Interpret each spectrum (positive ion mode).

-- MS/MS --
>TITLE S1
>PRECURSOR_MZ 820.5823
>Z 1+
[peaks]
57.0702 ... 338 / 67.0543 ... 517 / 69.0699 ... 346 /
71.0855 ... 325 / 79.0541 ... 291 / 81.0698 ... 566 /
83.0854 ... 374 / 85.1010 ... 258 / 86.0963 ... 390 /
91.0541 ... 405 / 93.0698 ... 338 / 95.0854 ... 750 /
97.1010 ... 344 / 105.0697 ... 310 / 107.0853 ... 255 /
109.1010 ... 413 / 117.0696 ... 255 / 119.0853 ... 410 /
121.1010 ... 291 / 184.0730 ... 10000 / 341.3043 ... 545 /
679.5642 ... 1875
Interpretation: The ion is C47H83NO8P+. Confidence 0.97. tR 19.3 min. Collision energy 27.5.
Peaks:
  679.5642 = C45H75O4+ (loss of C2H8NO4P)
  341.3043 = C21H41O3+
  119.0853 = C9H11+
  109.1010 = C8H13+
  95.0854 = C7H11+
  91.0541 = C7H7+
  81.0698 = C6H9+
  67.0543 = C5H7+

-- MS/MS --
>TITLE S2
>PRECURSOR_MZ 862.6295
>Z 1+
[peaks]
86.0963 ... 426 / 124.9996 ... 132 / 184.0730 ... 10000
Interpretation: Likely formula C50H88NO8P ([M+H]+, ion C50H89NO8P+). Confidence 0.93. tR 19.4 min. Collision energy 27.5.
Peaks:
  86.0963 = C5H12N+

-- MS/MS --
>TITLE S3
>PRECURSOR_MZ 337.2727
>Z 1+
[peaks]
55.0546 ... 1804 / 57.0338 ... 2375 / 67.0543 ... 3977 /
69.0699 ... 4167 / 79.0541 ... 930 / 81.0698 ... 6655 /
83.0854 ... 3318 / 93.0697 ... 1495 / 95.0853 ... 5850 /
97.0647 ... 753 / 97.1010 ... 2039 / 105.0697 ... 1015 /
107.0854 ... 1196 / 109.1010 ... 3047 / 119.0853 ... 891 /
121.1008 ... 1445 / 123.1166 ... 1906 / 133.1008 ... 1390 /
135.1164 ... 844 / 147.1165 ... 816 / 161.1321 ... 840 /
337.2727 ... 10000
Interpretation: The ion is C21H37O3+. Confidence 1.00. tR 19.4 min. Collision energy 27.5.
Peaks:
  337.2727 = precursor
  161.1321 = C12H17+ (loss of C9H20O3)
  147.1165 = C11H15+ (loss of C10H22O3)
  135.1164 = C10H15+
  133.1008 = C10H13+
  123.1166 = C9H15+
  121.1008 = C9H13+
  119.0853 = C9H11+
  109.1010 = C8H13+
  107.0854 = C8H11+
  105.0697 = C8H9+
  97.1010 = C7H13+
  97.0647 = C6H9O+
  95.0853 = C7H11+
  93.0697 = C7H9+
  83.0854 = C6H11+
  81.0698 = C6H9+
  79.0541 = C6H7+
  69.0699 = C5H9+
  67.0543 = C5H7+
  57.0338 = C3H5O+
  55.0546 = C4H7+

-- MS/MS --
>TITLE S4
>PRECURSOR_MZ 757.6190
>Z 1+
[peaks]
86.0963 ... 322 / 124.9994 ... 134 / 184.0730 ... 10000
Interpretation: Lipid SM 38:2;O2 (C43H85N2O6P, [M+H]+); chains and positions are not fixed. Confidence 0.95. tR 19.4 min. Collision energy 27.5.

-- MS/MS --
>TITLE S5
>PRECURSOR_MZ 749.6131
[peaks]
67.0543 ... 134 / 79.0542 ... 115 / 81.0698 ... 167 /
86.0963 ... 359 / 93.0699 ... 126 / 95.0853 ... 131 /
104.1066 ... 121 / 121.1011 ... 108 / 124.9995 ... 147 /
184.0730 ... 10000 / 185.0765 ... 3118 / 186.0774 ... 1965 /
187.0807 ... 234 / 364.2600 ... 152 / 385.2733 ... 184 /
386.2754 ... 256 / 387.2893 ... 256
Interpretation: Not annotated. tR 19.4 min. Collision energy 27.5.

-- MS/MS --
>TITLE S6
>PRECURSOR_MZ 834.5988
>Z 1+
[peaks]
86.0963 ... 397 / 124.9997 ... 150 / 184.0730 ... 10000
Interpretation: Likely formula C48H84NO8P ([M+H]+, ion C48H85NO8P+). Confidence 1.00. tR 19.4 min. Collision energy 27.5.

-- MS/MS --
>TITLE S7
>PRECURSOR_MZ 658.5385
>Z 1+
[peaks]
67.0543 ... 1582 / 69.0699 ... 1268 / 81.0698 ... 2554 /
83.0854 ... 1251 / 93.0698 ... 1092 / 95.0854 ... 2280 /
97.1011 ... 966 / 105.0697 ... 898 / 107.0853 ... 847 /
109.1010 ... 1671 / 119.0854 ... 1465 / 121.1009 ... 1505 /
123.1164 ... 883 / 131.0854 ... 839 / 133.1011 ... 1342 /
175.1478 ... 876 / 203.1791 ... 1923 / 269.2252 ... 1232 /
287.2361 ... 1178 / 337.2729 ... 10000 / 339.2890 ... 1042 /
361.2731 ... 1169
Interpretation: Best ion formula, uncertain: C41H72NO5+. tR 19.4 min. Collision energy 27.5.
Peaks:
  361.2731 = C23H37O3+
  339.2890 = C21H39O3+
  337.2729 = C21H37O3+
  287.2361 = C20H31O+
  269.2252 = C20H29+
  203.1791 = C15H23+
  175.1478 = C13H19+
  133.1011 = C10H13+
  131.0854 = C10H11+
  123.1164 = C9H15+
  121.1009 = C9H13+
  119.0854 = C9H11+
  109.1010 = C8H13+
  107.0853 = C8H11+
  105.0697 = C8H9+
  97.1011 = C7H13+
  95.0854 = C7H11+
  93.0698 = C7H9+
  83.0854 = C6H11+
  81.0698 = C6H9+
  69.0699 = C5H9+
  67.0543 = C5H7+

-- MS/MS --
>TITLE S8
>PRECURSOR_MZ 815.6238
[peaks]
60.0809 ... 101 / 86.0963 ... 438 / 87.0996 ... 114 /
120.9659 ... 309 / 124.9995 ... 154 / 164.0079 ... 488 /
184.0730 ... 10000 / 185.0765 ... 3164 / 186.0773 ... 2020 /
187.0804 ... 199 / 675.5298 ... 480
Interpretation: Unknown. tR 19.4 min. Collision energy 27.5.

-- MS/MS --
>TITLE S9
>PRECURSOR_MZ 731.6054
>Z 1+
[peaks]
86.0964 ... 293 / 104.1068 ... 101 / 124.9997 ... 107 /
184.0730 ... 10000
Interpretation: The ion is C41H84N2O6P+. Confidence 1.00. tR 19.4 min. Collision energy 27.5.

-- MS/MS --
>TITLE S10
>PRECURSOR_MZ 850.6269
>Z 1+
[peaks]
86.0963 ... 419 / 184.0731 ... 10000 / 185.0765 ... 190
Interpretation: Likely formula C49H88NO8P ([M+H]+, ion C49H89NO8P+). Confidence 0.94. tR 19.4 min. Collision energy 27.5.
Peaks:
  86.0963 = C5H12N+

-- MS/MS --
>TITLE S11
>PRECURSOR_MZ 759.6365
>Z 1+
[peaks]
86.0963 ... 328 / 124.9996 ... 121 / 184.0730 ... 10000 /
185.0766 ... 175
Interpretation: Lipid SM 38:1;O2 (C43H87N2O6P, [M+H]+); chains and positions are not fixed. Confidence 1.00. tR 19.4 min. Collision energy 27.5.

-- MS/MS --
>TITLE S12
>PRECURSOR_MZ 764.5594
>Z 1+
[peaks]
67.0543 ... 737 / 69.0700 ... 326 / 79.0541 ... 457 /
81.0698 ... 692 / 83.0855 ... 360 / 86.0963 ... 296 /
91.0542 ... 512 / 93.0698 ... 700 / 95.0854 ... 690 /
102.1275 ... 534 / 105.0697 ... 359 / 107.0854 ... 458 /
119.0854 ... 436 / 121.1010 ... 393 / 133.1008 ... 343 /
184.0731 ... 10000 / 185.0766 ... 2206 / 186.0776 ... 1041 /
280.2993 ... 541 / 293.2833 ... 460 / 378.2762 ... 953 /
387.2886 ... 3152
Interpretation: [M+H]+ of PC O-36:6, C44H78NO7P (rule-based lipid annotation). tR 19.4 min. Collision energy 27.5.
Peaks:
  387.2886 = C25H39O3+
  378.2762 = C19H41NO4P+
  293.2833 = C20H37O+
  280.2993 = C19H38N+
  119.0854 = C9H11+
  107.0854 = C8H11+
  102.1275 = C6H16N+
  95.0854 = C7H11+
  93.0698 = C7H9+
  91.0542 = C7H7+
  81.0698 = C6H9+
  79.0541 = C6H7+
  67.0543 = C5H7+

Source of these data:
Mass spectrometer: Thermo Q Exactive Orbitrap
Method: positive mode
Run type: pooled QC
Sample metadata: genotype: WT; chromatography: Reversed phase; Imtakt Cadenza CD-C18 (150 x 2.1mm, 3um); treatment: Control Diet
Data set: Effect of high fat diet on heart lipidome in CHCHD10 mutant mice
